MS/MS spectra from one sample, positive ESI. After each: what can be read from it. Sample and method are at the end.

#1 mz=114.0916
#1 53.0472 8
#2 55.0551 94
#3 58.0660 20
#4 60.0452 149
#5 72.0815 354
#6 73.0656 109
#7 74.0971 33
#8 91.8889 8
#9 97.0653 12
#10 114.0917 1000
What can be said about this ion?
The ion is C6H12NO+. Confidence 1.00. It comes off at 13.7 min.
Peak assignments: 55.0551 C4H7+ (C2H5NO lost) | 58.0660 C3H8N+ (C3H4O lost) | 60.0452 C2H6NO+ (C4H6 lost) | 72.0815 C4H10N+ (C2H2O lost) | 73.0656 C4H9O+ (C2H3N lost) | 114.0917 C6H12NO+ precursor

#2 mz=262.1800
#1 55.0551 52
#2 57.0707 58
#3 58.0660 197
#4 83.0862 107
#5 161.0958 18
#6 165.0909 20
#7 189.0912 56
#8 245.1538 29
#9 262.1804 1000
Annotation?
The ion is C16H24NO2+. Confidence 1.00. It comes off at 13.8 min.
Peak assignments: 55.0551 C4H7+ | 57.0707 C4H9+ | 58.0660 C3H8N+ | 83.0862 C6H11+ (C10H13NO2 lost) | 161.0958 C11H13O+ (C5H11NO lost) | 165.0909 C10H13O2+ (C6H11N lost) | 189.0912 C12H13O2+ (C4H11N lost) | 245.1538 C16H21O2+ (NH3 lost) | 262.1804 C16H24NO2+ precursor

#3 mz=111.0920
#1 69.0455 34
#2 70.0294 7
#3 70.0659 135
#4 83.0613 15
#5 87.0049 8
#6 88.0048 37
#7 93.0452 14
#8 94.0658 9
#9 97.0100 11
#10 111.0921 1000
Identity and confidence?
The ion is C6H11N2+. Confidence 1.00. It comes off at 13.8 min.
Peak assignments: 69.0455 C3H5N2+ (C3H6 lost) | 70.0659 C4H8N+ (C2H3N lost) | 83.0613 C4H7N2+ (C2H4 lost) | 94.0658 C6H8N+ (NH3 lost) | 111.0921 C6H11N2+ precursor

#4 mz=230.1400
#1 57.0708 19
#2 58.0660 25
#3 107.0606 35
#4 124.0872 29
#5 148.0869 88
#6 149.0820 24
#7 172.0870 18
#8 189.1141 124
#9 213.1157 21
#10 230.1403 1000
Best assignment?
The ion is C12H16N5+. Class: Diazines. Confidence 1.00. It comes off at 13.8 min.
Peak assignments: 57.0708 C4H9+ (C8H7N5 lost) | 58.0660 C3H8N+ (C9H8N4 lost) | 107.0606 C6H7N2+ (C6H9N3 lost) | 124.0872 C6H10N3+ (C6H6N2 lost) | 148.0869 C8H10N3+ (C4H6N2 lost) | 149.0820 C7H9N4+ (C5H7N lost) | 172.0870 C10H10N3+ (C2H6N2 lost) | 189.1141 C10H13N4+ (C2H3N lost) | 230.1403 C12H16N5+ precursor

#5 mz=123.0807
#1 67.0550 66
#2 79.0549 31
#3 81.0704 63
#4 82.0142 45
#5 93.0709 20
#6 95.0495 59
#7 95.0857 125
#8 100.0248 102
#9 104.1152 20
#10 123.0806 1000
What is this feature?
The ion is C8H11O+. Confidence 0.95. It comes off at 16.0 min.
Chance of each structure for C8H10O [M+H]+: cyclohepta-1,6-diene-1-carbaldehyde, O=CC1=CCCCC=C1 (0.10) | 7-methylbicyclo[2.2.1]hept-5-en-2-one, CC1C2C=CC1C(=O)C2 (0.09) | 3,3a,4,5-tetrahydro-1H-pentalen-2-one, O=C1CC2=CCCC2C1 (0.08) | none of these (0.73)
Peak assignments: 67.0550 C5H7+ (C3H4O lost) | 79.0549 C6H7+ (C2H4O lost) | 81.0704 C6H9+ (C2H2O lost) | 93.0709 C7H9+ (CH2O lost) | 95.0495 C6H7O+ (C2H4 lost) | 95.0857 C7H11+ (CO lost) | 123.0806 C8H11O+ precursor

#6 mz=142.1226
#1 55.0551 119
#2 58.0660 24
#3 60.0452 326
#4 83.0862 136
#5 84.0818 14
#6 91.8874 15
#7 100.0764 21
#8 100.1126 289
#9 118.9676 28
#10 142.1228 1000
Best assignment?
The ion is C8H16NO+. Confidence 0.99. It comes off at 13.8 min.
Peak assignments: 55.0551 C4H7+ (C4H9NO lost) | 58.0660 C3H8N+ (C5H8O lost) | 60.0452 C2H6NO+ (C6H10 lost) | 83.0862 C6H11+ (C2H5NO lost) | 84.0818 C5H10N+ (C3H6O lost) | 100.0764 C5H10NO+ (C3H6 lost) | 100.1126 C6H14N+ (C2H2O lost) | 142.1228 C8H16NO+ precursor

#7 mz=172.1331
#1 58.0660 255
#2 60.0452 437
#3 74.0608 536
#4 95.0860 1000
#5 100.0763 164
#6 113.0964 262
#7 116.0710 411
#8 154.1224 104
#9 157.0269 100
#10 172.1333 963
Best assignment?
The ion is C9H18NO2+. Confidence 1.00. It comes off at 13.8 min.
Peak assignments: 58.0660 C3H8N+ (C6H10O2 lost) | 60.0452 C2H6NO+ (C7H12O lost) | 74.0608 C3H8NO+ (C6H10O lost) | 95.0860 C7H11+ (C2H7NO2 lost) | 100.0763 C5H10NO+ (C4H8O lost) | 113.0964 C7H13O+ (C2H5NO lost) | 116.0710 C5H10NO2+ (C4H8 lost) | 154.1224 C9H16NO+ (H2O lost) | 172.1333 C9H18NO2+ precursor

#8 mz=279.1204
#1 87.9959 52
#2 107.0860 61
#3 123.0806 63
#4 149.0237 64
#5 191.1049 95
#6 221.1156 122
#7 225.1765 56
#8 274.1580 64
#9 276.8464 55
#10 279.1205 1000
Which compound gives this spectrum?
The ion is C13H20NaO5+. Another ion of the same compound would help confirm this. Confidence 0.91. It comes off at 13.9 min.
Peak assignments: 107.0860 C8H11+ (C5H9NaO5 lost) | 123.0806 C8H11O+ (C5H9NaO4 lost) | 149.0237 C8H5O3+ (C5H15NaO2 lost) | 191.1049 C10H16NaO2+ (C3H4O3 lost) | 221.1156 C11H18NaO3+ (C2H2O2 lost) | 279.1205 C13H20NaO5+ precursor

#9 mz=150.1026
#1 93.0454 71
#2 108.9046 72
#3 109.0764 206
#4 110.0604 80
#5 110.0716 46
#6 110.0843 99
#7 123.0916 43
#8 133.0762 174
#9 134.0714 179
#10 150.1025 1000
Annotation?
The ion is C8H12N3+. Confidence 1.00. It comes off at 13.8 min.
Peak assignments: 93.0454 C5H5N2+ (C3H7N lost) | 109.0764 C6H9N2+ (C2H3N lost) | 110.0716 C5H8N3+ (C3H4 lost) | 123.0916 C7H11N2+ (HCN lost) | 133.0762 C8H9N2+ (NH3 lost) | 134.0714 C7H8N3+ (CH4 lost) | 150.1025 C8H12N3+ precursor

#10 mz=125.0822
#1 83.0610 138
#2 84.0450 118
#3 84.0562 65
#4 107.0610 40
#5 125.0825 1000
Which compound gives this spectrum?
The ion is C5H9N4+. Confidence 1.00. It comes off at 13.8 min.
Peak assignments: 83.0610 C4H7N2+ (CH2N2 lost) | 84.0562 C3H6N3+ (C2H3N lost) | 125.0825 C5H9N4+ precursor

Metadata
Instrument: Q Exactive
Study design: Human fecal samples collected from participants at several sites over a series of study days, analysed by untargeted LC-MS/MS. This follow-up extends an earlier dataset; the design appears to be a time series per participant, with blanks, standards and wash runs for quality control.
Run type: blank
Method: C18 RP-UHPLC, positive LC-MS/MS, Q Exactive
Dataset: SEED - Hyperbaric Follow-Up Nov 2020
Tags: human, fecal
Repository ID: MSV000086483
